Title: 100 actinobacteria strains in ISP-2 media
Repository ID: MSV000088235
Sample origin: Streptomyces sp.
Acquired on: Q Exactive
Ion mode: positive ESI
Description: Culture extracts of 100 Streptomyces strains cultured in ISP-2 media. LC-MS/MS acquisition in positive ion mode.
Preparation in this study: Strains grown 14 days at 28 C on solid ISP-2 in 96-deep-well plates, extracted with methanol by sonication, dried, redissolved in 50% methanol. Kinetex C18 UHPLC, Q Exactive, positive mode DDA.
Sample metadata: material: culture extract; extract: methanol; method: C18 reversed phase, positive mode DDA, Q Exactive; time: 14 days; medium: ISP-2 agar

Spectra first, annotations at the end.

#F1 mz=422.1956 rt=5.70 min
107.085:20[C8H11+] 147.080:11[C10H11O+] 152.034:25[C7H6NO3+] 159.117:20[C12H15+] 187.112:19[C13H15O+] 260.092:17[C14H14NO4+] 269.153:12[C18H21O2+] 286.107:10[C16H16NO4+] 288.123:11[C16H18NO4+] 376.191:23[C24H26NO3+ (loss of CH2O2)] 386.175:17[C25H24NO3+ (loss of 2 H2O)] 394.201:13[C24H28NO4+ (loss of CO)] 404.186:53[C25H26NO4+ (loss of H2O)] 422.196:100[C25H28NO5+ (precursor)]
#F2 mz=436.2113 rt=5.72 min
107.085:23[C8H11+] 123.080:28[C8H11O+] 152.034:23[C7H6NO3+] 159.117:17[C12H15+] 199.112:17[C14H15O+] 232.060:16[C12H10NO4+] 328.118:18[C18H18NO5+] 338.138:50[C20H20NO4+ (loss of C6H10O)] 358.180:22[C24H24NO2+ (loss of C2H6O3)] 376.191:36[C24H26NO3+ (loss of C2H4O2)] 386.175:27[C25H24NO3+ (loss of CH6O2)] 404.185:100[C25H26NO4+ (loss of CH4O)] 405.188:19 436.212:82[C26H30NO5+ (precursor)]
#F3 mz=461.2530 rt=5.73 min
109.101:23[C8H13+] 135.117:27[C10H15+] 141.018:29[C6H5O4+] 145.101:24[C11H13+] 159.117:23[C12H15+] 183.117:28[C14H15+] 185.132:24[C14H17+] 197.132:26[C15H17+] 211.148:38[C16H19+] 225.164:46[C17H21+] 255.210:30[C19H27+] 267.211:85[C20H27+] 285.221:100[C20H29O+] 313.216:27[C21H29O2+]

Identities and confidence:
F1 (422.1956): Ion formula C25H28NO5+; adduct and structure open.
F2 (436.2113): Ion formula C26H30NO5+; adduct and structure open.
F3 (461.2530): Ion formula probably C26H37O7+.
